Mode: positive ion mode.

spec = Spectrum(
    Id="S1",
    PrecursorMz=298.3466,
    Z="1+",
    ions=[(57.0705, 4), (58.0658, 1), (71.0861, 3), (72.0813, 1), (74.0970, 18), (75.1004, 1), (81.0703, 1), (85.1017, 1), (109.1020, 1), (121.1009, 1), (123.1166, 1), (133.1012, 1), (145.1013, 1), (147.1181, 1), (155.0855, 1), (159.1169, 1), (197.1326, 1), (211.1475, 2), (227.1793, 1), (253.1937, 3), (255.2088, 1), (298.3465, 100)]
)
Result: Ion formula C20H44N+; adduct and structure open. Likely class: Organonitrogen compounds. Estimated probability 1.00. RT = 12.8 min.
Annotated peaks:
57.0705: C4H9+
58.0658: C3H8N+
71.0861: C5H11+
72.0813: C4H10N+
74.0970: C4H12N+
85.1017: C6H13+
298.3465: precursor

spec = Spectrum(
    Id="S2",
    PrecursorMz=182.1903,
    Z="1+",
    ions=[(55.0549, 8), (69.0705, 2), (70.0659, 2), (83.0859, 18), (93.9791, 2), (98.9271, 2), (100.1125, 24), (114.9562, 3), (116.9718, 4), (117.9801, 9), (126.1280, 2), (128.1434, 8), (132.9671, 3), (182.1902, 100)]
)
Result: Ion formula C12H24N+; adduct and structure open. Estimated probability 1.00. RT = 12.8 min.
Annotated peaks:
55.0549: C4H7+
69.0705: C5H9+
70.0659: C4H8N+
83.0859: C6H11+ (C6H13N lost)
100.1125: C6H14N+ (C6H10 lost)
126.1280: C8H16N+ (C4H8 lost)
128.1434: C8H18N+ (C4H6 lost)
182.1902: precursor

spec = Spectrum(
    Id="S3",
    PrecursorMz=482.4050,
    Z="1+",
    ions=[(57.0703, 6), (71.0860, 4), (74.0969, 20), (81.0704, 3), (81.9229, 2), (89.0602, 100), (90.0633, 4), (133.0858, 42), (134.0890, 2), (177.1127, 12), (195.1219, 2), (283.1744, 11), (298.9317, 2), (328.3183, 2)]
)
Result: Ion formula C25H56NO7+; adduct and structure open. Likely class: Organooxygen compounds. Estimated probability 0.95. RT = 12.8 min.
Annotated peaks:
57.0703: C4H9+
71.0860: C5H11+

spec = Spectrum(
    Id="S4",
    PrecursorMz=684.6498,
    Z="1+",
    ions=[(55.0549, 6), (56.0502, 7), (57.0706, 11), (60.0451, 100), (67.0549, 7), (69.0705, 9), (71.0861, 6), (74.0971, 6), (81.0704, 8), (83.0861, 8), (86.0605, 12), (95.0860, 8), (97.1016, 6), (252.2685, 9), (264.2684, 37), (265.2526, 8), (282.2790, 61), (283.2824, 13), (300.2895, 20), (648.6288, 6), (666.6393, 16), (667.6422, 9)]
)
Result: C42H86NO5+; most likely C42H85NO5 as [M+H]+. No structure assigned. Estimated probability 0.99. RT = 12.8 min.
Annotated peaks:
55.0549: C4H7+
56.0502: C3H6N+
57.0706: C4H9+
60.0451: C2H6NO+
67.0549: C5H7+
69.0705: C5H9+
71.0861: C5H11+
74.0971: C4H12N+
81.0704: C6H9+
83.0861: C6H11+
86.0605: C4H8NO+
95.0860: C7H11+
97.1016: C7H13+
252.2685: C17H34N+
264.2684: C18H34N+
265.2526: C18H33O+
282.2790: C18H36NO+
300.2895: C18H38NO2+
648.6288: C42H82NO3+ (2 H2O lost)
666.6393: C42H84NO4+ (H2O lost)

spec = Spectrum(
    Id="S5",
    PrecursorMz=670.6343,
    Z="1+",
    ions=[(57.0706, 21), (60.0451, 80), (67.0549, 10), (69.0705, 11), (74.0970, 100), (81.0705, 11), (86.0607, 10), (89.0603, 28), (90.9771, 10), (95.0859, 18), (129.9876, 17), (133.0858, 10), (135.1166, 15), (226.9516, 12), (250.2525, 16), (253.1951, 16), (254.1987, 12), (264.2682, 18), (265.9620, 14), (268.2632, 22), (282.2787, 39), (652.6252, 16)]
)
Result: [M+H]+ of Cer 41:0;O4, C41H83NO5. Estimated probability 0.91. RT = 12.8 min.
Annotated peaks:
57.0706: C4H9+
60.0451: C2H6NO+
67.0549: C5H7+
69.0705: C5H9+
74.0970: C4H12N+
81.0705: C6H9+
86.0607: C4H8NO+
95.0859: C7H11+
250.2525: C17H32N+
253.1951: C19H25+
264.2682: C18H34N+
268.2632: C17H34NO+
282.2787: C18H36NO+
652.6252: C41H82NO4+ (H2O lost)

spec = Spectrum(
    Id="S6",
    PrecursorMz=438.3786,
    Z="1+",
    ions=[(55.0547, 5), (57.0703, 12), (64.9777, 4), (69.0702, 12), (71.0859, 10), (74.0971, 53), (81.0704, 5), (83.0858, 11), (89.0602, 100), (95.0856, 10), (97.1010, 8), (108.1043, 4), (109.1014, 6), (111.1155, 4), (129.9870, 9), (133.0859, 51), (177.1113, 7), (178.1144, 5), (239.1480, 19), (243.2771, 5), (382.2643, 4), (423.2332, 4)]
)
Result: Ion formula C23H52NO6+; adduct and structure open. Likely class: Organooxygen compounds. Estimated probability 0.97. RT = 12.8 min.
Annotated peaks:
55.0547: C4H7+
57.0703: C4H9+
69.0702: C5H9+
71.0859: C5H11+
81.0704: C6H9+
83.0858: C6H11+
95.0856: C7H11+
97.1010: C7H13+
109.1014: C8H13+

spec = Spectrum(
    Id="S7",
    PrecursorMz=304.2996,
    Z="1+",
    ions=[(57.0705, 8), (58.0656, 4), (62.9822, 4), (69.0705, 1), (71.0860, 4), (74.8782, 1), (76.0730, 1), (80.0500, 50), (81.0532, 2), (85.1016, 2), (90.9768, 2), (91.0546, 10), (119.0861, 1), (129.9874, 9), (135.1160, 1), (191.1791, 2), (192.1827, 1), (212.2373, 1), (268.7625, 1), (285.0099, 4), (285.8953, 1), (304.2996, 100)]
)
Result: [M]+ of C21H38N: Cetylpyridinium, CCCCCCCCCCCCCCCC[n+]1ccccc1, or an isomer much like it. Likely class: Pyridines and derivatives. Estimated probability 0.92. RT = 12.8 min.
Annotated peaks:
57.0705: C4H9+
58.0656: C3H8N+
71.0860: C5H11+
80.0500: C5H6N+
85.1016: C6H13+
91.0546: C7H7+
191.1791: C14H23+
304.2996: precursor
Chance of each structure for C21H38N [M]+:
Cetylpyridinium, CCCCCCCCCCCCCCCC[n+]1ccccc1, p=92%
none of these, p=8%

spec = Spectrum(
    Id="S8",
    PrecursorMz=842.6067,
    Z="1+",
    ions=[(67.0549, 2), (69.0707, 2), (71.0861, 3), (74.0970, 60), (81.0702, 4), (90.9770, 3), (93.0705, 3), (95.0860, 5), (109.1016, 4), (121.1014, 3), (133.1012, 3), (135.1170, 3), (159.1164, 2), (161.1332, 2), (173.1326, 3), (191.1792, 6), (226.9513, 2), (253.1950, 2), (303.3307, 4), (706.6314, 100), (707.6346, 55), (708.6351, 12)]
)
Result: No annotation. RT = 12.8 min

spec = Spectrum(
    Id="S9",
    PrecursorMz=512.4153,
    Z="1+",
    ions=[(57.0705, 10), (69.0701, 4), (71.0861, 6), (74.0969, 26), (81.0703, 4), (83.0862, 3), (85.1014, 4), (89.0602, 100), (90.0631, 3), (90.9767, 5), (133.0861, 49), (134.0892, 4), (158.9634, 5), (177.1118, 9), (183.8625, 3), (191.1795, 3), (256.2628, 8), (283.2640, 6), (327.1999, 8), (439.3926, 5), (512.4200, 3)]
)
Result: Ion formula C26H58NO8+; adduct and structure open. Estimated probability 0.95. RT = 12.9 min.
Annotated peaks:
57.0705: C4H9+
71.0861: C5H11+
89.0602: C4H9O2+
177.1118: C8H17O4+
512.4200: precursor

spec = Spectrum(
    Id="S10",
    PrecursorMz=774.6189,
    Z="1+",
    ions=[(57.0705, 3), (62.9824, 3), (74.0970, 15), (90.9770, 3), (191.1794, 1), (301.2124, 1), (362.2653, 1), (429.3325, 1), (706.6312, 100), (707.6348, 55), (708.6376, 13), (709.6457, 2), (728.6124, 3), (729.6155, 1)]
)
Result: Not annotated. RT = 12.9 min

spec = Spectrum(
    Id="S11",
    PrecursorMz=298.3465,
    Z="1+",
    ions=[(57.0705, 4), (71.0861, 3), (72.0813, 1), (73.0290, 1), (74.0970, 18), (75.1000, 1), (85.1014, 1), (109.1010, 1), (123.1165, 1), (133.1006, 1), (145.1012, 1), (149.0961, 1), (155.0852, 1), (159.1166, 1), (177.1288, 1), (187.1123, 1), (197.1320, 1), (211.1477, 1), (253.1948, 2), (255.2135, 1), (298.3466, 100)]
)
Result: Ion formula C20H44N+; adduct and structure open. Likely class: Organonitrogen compounds. Estimated probability 1.00. RT = 12.9 min.
Annotated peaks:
57.0705: C4H9+
71.0861: C5H11+
72.0813: C4H10N+
74.0970: C4H12N+
85.1014: C6H13+
298.3466: precursor

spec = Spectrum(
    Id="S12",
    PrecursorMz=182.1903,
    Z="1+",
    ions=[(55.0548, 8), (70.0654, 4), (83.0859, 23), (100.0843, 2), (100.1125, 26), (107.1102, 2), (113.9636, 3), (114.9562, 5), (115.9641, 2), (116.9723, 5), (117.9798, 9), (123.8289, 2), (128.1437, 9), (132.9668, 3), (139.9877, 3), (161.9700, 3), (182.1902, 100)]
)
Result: Ion formula C12H24N+; adduct and structure open. Estimated probability 1.00. RT = 12.9 min.
Annotated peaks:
55.0548: C4H7+
70.0654: C4H8N+
83.0859: C6H11+ (C6H13N lost)
100.1125: C6H14N+ (C6H10 lost)
128.1437: C8H18N+ (C4H6 lost)
182.1902: precursor

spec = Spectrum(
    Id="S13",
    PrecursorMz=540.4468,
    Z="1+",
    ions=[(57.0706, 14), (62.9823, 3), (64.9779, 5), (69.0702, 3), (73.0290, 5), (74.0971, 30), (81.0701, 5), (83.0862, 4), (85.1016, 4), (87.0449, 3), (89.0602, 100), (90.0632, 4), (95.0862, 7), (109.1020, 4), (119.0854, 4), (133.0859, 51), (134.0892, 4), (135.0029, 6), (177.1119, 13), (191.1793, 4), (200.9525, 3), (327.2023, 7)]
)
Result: Ion formula C28H62NO8+; adduct and structure open. Likely class: Organooxygen compounds. Estimated probability 0.94. RT = 12.9 min.
Annotated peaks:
57.0706: C4H9+
73.0290: C3H5O2+
81.0701: C6H9+
83.0862: C6H11+
95.0862: C7H11+
109.1020: C8H13+
191.1793: C14H23+
327.2023: C14H31O8+

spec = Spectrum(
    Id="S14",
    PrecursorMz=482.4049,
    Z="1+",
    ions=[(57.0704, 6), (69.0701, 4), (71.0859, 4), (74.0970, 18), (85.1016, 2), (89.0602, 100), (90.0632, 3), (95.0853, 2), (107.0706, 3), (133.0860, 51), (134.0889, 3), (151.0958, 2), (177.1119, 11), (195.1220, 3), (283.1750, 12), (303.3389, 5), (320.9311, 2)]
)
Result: C25H56NO7+; most likely C25H52O7 as [M+NH4]+. No structure assigned. Likely class: Organooxygen compounds. Estimated probability 0.93. RT = 12.9 min.
Annotated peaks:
57.0704: C4H9+
283.1750: C12H27O7+
Chance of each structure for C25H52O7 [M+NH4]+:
CCCCCCCCCCCCCOCCOCCOCCOCCOCCOCCO, p=21%
CCCCCCCCCCCC(C)OCCOCCOCCOCCOCCOCCO (in silico), p=12%
CC(C)CCCCCCCCCCOCCOCCOCCOCCOCCOCCO, p=3%
none of these, p=64%

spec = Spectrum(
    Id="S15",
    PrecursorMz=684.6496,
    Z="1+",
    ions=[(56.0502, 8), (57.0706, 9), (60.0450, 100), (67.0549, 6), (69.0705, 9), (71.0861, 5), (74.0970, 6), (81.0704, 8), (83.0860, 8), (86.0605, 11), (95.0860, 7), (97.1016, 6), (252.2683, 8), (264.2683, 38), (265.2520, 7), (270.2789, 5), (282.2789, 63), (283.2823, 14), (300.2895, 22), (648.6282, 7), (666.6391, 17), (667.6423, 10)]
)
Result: C42H86NO5+; most likely C42H85NO5 as [M+H]+. No structure assigned. Estimated probability 0.99. RT = 12.9 min.
Annotated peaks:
56.0502: C3H6N+
57.0706: C4H9+
60.0450: C2H6NO+
67.0549: C5H7+
69.0705: C5H9+
71.0861: C5H11+
74.0970: C4H12N+
81.0704: C6H9+
83.0860: C6H11+
86.0605: C4H8NO+
95.0860: C7H11+
97.1016: C7H13+
252.2683: C17H34N+
264.2683: C18H34N+
270.2789: C17H36NO+
282.2789: C18H36NO+
300.2895: C18H38NO2+
648.6282: C42H82NO3+ (2 H2O lost)
666.6391: C42H84NO4+ (H2O lost)

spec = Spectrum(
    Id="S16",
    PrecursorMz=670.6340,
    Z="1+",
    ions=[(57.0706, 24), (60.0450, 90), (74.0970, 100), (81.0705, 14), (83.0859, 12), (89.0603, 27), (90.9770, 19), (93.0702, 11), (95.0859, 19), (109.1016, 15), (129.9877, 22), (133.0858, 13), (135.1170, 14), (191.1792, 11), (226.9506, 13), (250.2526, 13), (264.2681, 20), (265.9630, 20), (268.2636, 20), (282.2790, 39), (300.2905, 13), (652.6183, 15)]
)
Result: [M+H]+ of Cer 41:0;O4, C41H83NO5. Estimated probability 0.91. RT = 12.9 min.
Annotated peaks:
57.0706: C4H9+
60.0450: C2H6NO+
74.0970: C4H12N+
81.0705: C6H9+
83.0859: C6H11+
93.0702: C7H9+
95.0859: C7H11+
109.1016: C8H13+
191.1792: C14H23+
250.2526: C17H32N+
264.2681: C18H34N+
268.2636: C17H34NO+
282.2790: C18H36NO+
300.2905: C18H38NO2+

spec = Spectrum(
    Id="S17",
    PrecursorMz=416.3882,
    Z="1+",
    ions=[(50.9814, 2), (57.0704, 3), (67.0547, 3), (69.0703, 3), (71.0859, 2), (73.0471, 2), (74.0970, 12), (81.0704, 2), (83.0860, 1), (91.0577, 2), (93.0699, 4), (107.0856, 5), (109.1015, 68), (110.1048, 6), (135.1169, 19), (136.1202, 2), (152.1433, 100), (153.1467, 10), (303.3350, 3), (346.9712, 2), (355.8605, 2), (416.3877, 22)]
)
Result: Best ion formula, uncertain: C28H50NO+. Estimated probability 0.83. RT = 13.0 min.
Annotated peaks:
74.0970: C4H12N+
107.0856: C8H11+
109.1015: C8H13+
152.1433: C10H18N+
416.3877: precursor

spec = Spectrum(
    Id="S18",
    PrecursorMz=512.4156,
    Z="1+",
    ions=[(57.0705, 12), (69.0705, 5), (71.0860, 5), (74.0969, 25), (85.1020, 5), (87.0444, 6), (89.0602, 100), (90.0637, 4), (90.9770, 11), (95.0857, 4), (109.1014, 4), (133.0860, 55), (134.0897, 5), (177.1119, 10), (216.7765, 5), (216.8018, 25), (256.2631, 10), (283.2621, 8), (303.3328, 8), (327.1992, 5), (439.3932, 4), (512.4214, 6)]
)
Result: Ion formula C26H58NO8+; adduct and structure open. Estimated probability 0.95. RT = 13.0 min.
Annotated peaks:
57.0705: C4H9+
69.0705: C5H9+
71.0860: C5H11+
85.1020: C6H13+
87.0444: C4H7O2+
89.0602: C4H9O2+
95.0857: C7H11+
109.1014: C8H13+
177.1119: C8H17O4+
256.2631: C16H34NO+
512.4214: precursor

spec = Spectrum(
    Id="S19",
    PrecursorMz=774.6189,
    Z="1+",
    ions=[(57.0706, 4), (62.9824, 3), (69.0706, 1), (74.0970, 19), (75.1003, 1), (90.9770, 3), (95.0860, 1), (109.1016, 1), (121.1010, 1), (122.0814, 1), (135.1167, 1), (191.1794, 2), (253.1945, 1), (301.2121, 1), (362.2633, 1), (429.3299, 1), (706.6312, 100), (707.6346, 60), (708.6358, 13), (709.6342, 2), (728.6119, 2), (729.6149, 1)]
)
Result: Unknown. RT = 13.0 min

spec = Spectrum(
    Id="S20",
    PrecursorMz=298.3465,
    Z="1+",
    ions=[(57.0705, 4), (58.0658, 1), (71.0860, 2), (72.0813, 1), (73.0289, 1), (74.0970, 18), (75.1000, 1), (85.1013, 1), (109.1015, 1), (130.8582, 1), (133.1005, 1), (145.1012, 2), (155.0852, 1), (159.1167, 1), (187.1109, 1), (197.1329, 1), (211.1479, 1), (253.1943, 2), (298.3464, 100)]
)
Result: Ion formula C20H44N+; adduct and structure open. Estimated probability 1.00. RT = 13.0 min.
Annotated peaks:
57.0705: C4H9+
58.0658: C3H8N+
71.0860: C5H11+
72.0813: C4H10N+
74.0970: C4H12N+
85.1013: C6H13+
298.3464: precursor

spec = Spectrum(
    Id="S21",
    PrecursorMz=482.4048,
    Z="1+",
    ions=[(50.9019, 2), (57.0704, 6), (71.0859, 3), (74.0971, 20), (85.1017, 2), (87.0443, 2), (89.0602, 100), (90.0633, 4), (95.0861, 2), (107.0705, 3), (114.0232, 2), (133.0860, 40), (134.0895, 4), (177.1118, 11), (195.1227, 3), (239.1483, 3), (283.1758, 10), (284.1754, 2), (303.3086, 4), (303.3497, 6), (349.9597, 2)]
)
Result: Ion formula C25H56NO7+; adduct and structure open. Likely class: Organooxygen compounds. Estimated probability 0.95. RT = 13.0 min.
Annotated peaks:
57.0704: C4H9+
283.1758: C12H27O7+

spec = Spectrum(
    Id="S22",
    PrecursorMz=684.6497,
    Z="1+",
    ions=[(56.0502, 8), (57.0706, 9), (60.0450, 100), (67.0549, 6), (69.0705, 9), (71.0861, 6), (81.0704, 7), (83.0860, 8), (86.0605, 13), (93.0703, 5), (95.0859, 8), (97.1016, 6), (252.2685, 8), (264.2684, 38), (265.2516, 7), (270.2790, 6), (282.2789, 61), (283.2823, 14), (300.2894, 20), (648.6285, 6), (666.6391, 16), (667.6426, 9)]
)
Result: C42H86NO5+; most likely C42H85NO5 as [M+H]+. No structure assigned. Estimated probability 0.99. RT = 13.0 min.
Annotated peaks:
56.0502: C3H6N+
57.0706: C4H9+
60.0450: C2H6NO+
67.0549: C5H7+
69.0705: C5H9+
71.0861: C5H11+
81.0704: C6H9+
83.0860: C6H11+
86.0605: C4H8NO+
93.0703: C7H9+
95.0859: C7H11+
97.1016: C7H13+
252.2685: C17H34N+
264.2684: C18H34N+
270.2790: C17H36NO+
282.2789: C18H36NO+
300.2894: C18H38NO2+
648.6285: C42H82NO3+ (2 H2O lost)
666.6391: C42H84NO4+ (H2O lost)

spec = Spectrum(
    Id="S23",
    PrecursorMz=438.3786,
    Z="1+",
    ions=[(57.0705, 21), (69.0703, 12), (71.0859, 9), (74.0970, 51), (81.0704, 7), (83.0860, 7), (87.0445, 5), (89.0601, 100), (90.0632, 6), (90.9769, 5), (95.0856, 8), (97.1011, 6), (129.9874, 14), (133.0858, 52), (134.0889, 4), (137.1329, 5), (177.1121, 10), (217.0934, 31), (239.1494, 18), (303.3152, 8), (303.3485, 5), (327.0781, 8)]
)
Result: Ion formula C23H52NO6+; adduct and structure open. Estimated probability 0.97. RT = 13.0 min.
Annotated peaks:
57.0705: C4H9+
69.0703: C5H9+
71.0859: C5H11+
81.0704: C6H9+
83.0860: C6H11+
87.0445: C4H7O2+
95.0856: C7H11+
97.1011: C7H13+
137.1329: C10H17+
239.1494: C10H23O6+

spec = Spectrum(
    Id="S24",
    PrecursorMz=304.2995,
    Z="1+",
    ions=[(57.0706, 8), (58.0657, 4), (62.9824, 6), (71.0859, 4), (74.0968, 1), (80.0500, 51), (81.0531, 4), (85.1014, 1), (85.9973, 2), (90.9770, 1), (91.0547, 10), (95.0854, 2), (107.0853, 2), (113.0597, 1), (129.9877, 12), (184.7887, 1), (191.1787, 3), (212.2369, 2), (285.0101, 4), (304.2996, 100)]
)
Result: [M]+ of C21H38N: Cetylpyridinium, CCCCCCCCCCCCCCCC[n+]1ccccc1, or an isomer much like it. Estimated probability 0.92. RT = 13.0 min.
Annotated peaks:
57.0706: C4H9+
58.0657: C3H8N+
71.0859: C5H11+
80.0500: C5H6N+
91.0547: C7H7+
212.2369: C14H30N+ (C7H8 lost)
304.2996: precursor
Chance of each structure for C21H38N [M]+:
Cetylpyridinium, CCCCCCCCCCCCCCCC[n+]1ccccc1, p=92%
none of these, p=8%

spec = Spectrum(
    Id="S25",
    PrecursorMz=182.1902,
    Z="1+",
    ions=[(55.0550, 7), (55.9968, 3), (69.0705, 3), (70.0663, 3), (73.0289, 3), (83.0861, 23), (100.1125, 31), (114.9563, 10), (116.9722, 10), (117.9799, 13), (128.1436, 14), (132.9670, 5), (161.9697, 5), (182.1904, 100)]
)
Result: Ion formula C12H24N+; adduct and structure open. Likely class: Organonitrogen compounds. Estimated probability 1.00. RT = 13.0 min.
Annotated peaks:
55.0550: C4H7+
69.0705: C5H9+
83.0861: C6H11+ (C6H13N lost)
100.1125: C6H14N+ (C6H10 lost)
128.1436: C8H18N+ (C4H6 lost)
182.1904: precursor

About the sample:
Source given for the study: environmental samples
Instrument: Q Exactive HF
Study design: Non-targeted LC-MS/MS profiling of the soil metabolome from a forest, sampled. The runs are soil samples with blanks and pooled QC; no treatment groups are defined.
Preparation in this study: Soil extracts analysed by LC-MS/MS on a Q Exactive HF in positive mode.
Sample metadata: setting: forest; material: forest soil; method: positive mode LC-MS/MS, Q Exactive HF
Data set: Tuebingen Forest Soil Meta-Metabolome
